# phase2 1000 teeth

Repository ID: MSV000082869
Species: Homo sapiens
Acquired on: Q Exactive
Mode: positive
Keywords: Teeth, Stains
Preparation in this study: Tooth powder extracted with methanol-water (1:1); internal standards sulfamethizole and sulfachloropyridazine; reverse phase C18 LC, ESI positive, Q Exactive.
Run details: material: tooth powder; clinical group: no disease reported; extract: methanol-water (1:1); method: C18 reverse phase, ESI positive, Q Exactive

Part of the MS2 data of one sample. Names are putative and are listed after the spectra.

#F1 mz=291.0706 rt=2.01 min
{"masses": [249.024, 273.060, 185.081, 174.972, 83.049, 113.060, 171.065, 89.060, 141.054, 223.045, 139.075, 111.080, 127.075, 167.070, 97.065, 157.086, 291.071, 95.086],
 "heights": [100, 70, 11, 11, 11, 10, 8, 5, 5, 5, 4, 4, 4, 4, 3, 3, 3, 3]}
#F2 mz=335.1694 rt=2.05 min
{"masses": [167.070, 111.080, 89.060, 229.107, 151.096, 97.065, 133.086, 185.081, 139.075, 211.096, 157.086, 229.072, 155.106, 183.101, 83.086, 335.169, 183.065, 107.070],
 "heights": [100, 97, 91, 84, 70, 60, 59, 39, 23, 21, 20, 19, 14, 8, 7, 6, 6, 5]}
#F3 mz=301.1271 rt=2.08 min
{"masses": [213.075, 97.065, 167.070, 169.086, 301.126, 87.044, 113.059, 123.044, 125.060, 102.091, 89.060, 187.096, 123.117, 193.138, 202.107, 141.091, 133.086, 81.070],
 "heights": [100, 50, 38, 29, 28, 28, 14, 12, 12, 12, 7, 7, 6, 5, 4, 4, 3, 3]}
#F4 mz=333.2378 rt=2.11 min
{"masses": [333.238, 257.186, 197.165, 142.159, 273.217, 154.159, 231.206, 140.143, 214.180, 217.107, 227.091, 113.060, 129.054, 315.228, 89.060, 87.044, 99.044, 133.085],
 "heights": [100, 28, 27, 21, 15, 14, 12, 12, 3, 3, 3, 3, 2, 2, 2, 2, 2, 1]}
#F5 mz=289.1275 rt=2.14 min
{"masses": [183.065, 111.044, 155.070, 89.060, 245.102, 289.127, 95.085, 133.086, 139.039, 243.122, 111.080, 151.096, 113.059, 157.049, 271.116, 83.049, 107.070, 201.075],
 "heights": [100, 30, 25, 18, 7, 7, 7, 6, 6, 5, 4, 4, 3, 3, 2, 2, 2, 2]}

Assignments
F1 (291.0706): The ion is best explained as C11H15O9+.
F2 (335.1694): The ion is best explained as C15H27O8+.
F3 (301.1271): Ion formula probably C14H21O7+. Estimated probability 0.83.
F4 (333.2378): Likely formula C16H32N2O5 ([M+H]+, ion C16H33N2O5+). Estimated probability 0.73.
F5 (289.1275): The ion is C13H21O7+.
